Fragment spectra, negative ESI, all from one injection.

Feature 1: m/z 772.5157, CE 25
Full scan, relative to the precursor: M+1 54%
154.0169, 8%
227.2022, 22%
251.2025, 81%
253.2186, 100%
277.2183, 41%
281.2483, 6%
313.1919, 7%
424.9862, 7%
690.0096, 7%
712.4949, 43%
Fragments are those of a phosphatidylcholine. Mass fits PC 16:1_16:2, C40H74NO8P, as [M+HCOO]-. Double-bond positions are not determined. Observed at 457 s.
Annotated peaks: 712.4949 C39H71NO8P-; 277.2183 C18H29O2-; 253.2186 C16H29O2-; 251.2025 C16H27O2-; 227.2022 C14H27O2-

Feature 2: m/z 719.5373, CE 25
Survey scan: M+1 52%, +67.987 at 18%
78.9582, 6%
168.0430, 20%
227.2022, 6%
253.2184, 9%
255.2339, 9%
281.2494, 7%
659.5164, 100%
Fragments are those of a sphingomyelin. Mass fits SM 32:1;O2, C37H75N2O6P, as [M+HCOO]-. Observed at 464 s.
Annotated peaks: 659.5164 C36H72N2O6P-; 281.2494 C18H33O2-; 255.2339 C16H31O2-; 253.2184 C16H29O2-; 227.2022 C14H27O2-; 168.0430 C4H11NO4P-

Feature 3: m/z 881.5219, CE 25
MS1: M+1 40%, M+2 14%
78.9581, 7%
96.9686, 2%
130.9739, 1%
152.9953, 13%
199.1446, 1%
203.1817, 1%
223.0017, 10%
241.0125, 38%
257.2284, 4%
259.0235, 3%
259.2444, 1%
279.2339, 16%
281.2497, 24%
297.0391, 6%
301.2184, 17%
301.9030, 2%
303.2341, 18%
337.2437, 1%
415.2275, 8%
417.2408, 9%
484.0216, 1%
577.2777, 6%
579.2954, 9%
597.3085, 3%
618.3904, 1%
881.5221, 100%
Level 3: PI 38:6 | C47H79O13P | [M-H]-. Only the total of carbons and double bonds is known. Observed at 457 s.
Annotated peaks: 881.5221 C47H78O13P- (precursor); 579.2954 C27H48O11P-; 415.2275 C21H36O6P-; 303.2341 C20H31O2-; 301.2184 C20H29O2-; 297.0391 C9H14O9P-; 281.2497 C18H33O2-; 279.2339 C18H31O2-; 259.0235 C6H12O9P-; 257.2284 C19H29-; 241.0125 C6H10O8P-; 223.0017 C6H8O7P-

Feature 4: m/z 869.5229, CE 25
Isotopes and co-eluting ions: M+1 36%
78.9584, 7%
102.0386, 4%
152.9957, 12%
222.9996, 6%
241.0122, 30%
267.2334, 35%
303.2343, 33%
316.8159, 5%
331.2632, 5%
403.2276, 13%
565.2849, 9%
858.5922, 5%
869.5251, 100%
[M-H]- of PI 17:1_20:4, C46H79O13P (rule-based lipid annotation). Observed at 458 s.
Annotated peaks: 869.5251 C46H78O13P- (precursor); 403.2276 C20H36O6P-; 303.2343 C20H31O2-; 267.2334 C17H31O2-; 241.0122 C6H10O8P-; 152.9957 C3H6O5P-; 78.9584 O3P-

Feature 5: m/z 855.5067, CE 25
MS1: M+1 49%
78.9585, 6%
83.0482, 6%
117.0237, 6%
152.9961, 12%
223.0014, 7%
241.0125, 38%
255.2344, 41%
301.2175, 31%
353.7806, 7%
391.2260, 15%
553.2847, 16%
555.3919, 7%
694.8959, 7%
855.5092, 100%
Fragments are those of a phosphatidylinositol. Mass fits PI 16:0_20:5, C45H77O13P, as [M-H]-. Observed at 450 s.
Annotated peaks: 855.5092 C45H76O13P- (precursor); 555.3919 C31H55O8-; 391.2260 C19H36O6P-; 301.2175 C20H29O2-; 255.2344 C16H31O2-; 241.0125 C6H10O8P-; 223.0014 C6H8O7P-; 152.9961 C3H6O5P-; 78.9585 O3P-

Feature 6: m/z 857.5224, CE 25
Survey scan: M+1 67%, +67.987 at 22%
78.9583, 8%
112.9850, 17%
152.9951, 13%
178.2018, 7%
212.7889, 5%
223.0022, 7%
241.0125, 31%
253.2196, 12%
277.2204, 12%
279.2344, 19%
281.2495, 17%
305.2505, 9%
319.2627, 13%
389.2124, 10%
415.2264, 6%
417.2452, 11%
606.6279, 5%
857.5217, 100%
PI 36:4, C45H79O13P, [M-H]-; phosphatidylinositol by its class-specific fragments. Observed at 464 s.
Annotated peaks: 857.5217 C45H78O13P- (precursor); 417.2452 C28H33O3-; 415.2264 C21H36O6P-; 389.2124 C26H29O3-; 305.2505 C20H33O2-; 281.2495 C18H33O2-; 279.2344 C18H31O2-; 241.0125 C6H10O8P-; 223.0022 C6H8O7P-; 78.9583 O3P-

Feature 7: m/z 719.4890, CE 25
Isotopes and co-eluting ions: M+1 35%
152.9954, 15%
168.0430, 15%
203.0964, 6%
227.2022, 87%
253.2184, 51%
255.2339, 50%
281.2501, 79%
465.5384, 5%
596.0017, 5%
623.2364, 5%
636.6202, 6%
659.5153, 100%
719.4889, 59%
Fragments are those of a phosphatidylglycerol (or its isomer BMP). Mass fits PG 32:1, C38H73O10P, as [M-H]-. Observed at 458 s.
Annotated peaks: 719.4889 C38H72O10P- (precursor); 281.2501 C18H33O2-; 255.2339 C16H31O2-; 253.2184 C16H29O2-; 227.2022 C14H27O2-; 168.0430 C8H8O4-•; 152.9954 C3H6O5P-

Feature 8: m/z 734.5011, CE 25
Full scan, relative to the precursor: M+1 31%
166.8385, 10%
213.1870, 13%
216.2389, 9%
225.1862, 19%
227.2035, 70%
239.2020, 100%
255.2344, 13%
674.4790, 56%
Level 3: PC 14:0_15:1 | C37H72NO8P | [M+HCOO]-. Observed at 454 s.
Annotated peaks: 674.4790 C36H69NO8P-; 255.2344 C16H31O2-; 239.2020 C15H27O2-; 225.1862 C14H25O2-; 213.1870 C13H25O2-

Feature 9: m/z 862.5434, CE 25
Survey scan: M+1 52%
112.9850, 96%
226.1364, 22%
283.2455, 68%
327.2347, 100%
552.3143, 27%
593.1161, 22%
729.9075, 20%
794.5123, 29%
No annotation. Observed at 462 s.

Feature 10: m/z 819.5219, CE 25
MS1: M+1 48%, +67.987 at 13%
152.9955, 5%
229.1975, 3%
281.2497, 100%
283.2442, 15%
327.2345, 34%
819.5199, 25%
Fragments are those of a phosphatidylglycerol (or its isomer BMP). Mass fits PG 18:1_22:6, C46H77O10P, as [M-H]-. Observed at 452 s.
Annotated peaks: 819.5199 C46H76O10P- (precursor); 327.2345 C22H31O2-; 283.2442 C21H31-; 281.2497 C18H33O2-; 152.9955 C3H6O5P-

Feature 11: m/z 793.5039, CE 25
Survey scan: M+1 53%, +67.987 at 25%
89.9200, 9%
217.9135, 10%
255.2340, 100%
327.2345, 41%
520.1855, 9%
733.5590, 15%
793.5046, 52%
Tentative composition C44H74O10P-. Observed at 464 s.
Annotated peaks: 793.5046 C44H74O10P- (precursor); 327.2345 C22H31O2-; 255.2340 C16H31O2-

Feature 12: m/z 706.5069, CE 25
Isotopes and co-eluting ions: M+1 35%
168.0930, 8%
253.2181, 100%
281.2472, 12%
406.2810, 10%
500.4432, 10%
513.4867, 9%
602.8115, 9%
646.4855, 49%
Composition C37H73NO9P-; not identified further. Observed at 457 s.
Annotated peaks: 646.4855 C35H69NO7P-; 253.2181 C16H29O2-

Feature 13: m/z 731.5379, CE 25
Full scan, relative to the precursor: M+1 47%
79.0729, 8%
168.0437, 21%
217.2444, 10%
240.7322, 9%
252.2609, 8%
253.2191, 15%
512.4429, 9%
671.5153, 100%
sphingomyelin; SM 33:2;O2; C38H75N2O6P; [M+HCOO]-. Observed at 453 s.
Annotated peaks: 671.5153 C37H72N2O6P-; 253.2191 C16H29O2-; 168.0437 C4H11NO4P-

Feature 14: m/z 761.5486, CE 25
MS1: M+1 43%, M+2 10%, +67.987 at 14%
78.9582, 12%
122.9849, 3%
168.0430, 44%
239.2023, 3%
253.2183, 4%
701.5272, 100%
Likely formula C39H77N2O7P ([M+HCOO]-, ion C40H78N2O9P-). Class: Sphingolipids. Observed at 461 s.
Annotated peaks: 701.5272 C38H74N2O7P-; 253.2183 C16H29O2-; 168.0430 C4H11NO4P-

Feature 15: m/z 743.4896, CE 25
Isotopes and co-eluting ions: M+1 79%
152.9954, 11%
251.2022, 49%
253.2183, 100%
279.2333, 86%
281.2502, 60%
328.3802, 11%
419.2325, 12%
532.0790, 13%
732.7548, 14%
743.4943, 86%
phosphatidylglycerol (or its isomer BMP); PG 34:3; C40H73O10P; [M-H]-. Observed at 460 s.
Annotated peaks: 743.4943 C40H72O10P- (precursor); 281.2502 C18H33O2-; 279.2333 C18H31O2-; 253.2183 C16H29O2-; 251.2022 C16H27O2-; 152.9954 C3H6O5P-

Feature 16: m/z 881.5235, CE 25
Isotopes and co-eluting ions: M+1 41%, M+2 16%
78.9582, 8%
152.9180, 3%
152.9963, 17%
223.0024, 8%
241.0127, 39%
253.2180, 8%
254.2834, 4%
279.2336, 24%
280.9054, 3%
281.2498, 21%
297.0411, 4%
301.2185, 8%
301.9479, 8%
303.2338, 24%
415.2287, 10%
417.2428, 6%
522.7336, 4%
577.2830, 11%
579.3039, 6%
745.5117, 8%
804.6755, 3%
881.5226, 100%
[M-H]- of PI 38:6, C47H79O13P (rule-based lipid annotation). Observed at 463 s.
Annotated peaks: 881.5226 C47H78O13P- (precursor); 417.2428 C21H38O6P-; 415.2287 C28H31O3-; 303.2338 C20H31O2-; 301.2185 C20H29O2-; 297.0411 C16H9O6-; 281.2498 C18H33O2-; 279.2336 C18H31O2-; 253.2180 C16H29O2-; 241.0127 C6H10O8P-; 223.0024 C6H8O7P-; 152.9963 C3H6O5P-

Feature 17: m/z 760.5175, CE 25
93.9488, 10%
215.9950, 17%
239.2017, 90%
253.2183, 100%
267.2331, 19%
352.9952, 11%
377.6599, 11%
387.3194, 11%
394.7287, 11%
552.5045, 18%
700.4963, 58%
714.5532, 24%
[M+HCOO]- of PC 15:1_16:1, C39H74NO8P (rule-based lipid annotation). Observed at 460 s.
Annotated peaks: 700.4963 C38H71NO8P-; 267.2331 C17H31O2-; 253.2183 C16H29O2-; 239.2017 C15H27O2-

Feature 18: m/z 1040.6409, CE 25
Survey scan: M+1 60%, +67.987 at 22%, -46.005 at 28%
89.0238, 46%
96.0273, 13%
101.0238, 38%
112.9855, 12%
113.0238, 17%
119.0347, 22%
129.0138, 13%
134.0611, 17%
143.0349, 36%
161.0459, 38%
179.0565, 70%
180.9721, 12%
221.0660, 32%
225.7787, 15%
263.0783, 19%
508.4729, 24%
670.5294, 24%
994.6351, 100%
Composition C51H94NO20-; not identified further. Class: Sphingolipids. Observed at 461 s.
Annotated peaks: 994.6351 C50H92NO18-; 670.5294 C38H72NO8-; 263.0783 C10H15O8-; 179.0565 C6H11O6-; 161.0459 C6H9O5-; 143.0349 C6H7O4-; 134.0611 C8H8NO-; 119.0347 C4H7O4-; 101.0238 C4H5O3-; 89.0238 C3H5O3-

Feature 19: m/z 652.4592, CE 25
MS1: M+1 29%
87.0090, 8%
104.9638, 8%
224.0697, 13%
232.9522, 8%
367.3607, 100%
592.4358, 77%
[M+HCOO]- of LPC 24:0, C32H66NO7P (rule-based lipid annotation). Branching and the place of the chain on the backbone are not determined. Observed at 461 s.
Annotated peaks: 592.4358 C31H63NO7P-; 224.0697 C7H15NO5P-; 87.0090 C3H3O3-

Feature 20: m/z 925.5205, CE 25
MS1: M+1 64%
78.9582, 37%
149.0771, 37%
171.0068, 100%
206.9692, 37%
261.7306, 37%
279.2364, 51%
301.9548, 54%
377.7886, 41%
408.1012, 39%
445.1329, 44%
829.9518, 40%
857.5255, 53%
Unknown. Observed at 458 s.

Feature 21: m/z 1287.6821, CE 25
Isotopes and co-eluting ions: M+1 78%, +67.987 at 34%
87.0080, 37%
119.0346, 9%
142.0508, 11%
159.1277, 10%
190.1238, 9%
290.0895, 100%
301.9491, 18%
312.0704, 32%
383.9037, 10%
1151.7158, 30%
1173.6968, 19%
Unassigned. Observed at 464 s.

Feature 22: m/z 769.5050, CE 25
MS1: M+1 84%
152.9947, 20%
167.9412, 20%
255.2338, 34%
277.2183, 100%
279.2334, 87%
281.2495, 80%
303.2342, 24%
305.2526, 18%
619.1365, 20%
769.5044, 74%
Likely formula C42H75O10P ([M-H]-, ion C42H74O10P-). Class: Glycerophospholipids. Observed at 459 s.
Annotated peaks: 769.5044 C42H74O10P- (precursor); 303.2342 C20H31O2-; 281.2495 C18H33O2-; 279.2334 C18H31O2-; 277.2183 C18H29O2-; 255.2338 C16H31O2-

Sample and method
Organism: Homo sapiens
Mass spectrometer: ABI Sciex 6600 TripleTOF
Run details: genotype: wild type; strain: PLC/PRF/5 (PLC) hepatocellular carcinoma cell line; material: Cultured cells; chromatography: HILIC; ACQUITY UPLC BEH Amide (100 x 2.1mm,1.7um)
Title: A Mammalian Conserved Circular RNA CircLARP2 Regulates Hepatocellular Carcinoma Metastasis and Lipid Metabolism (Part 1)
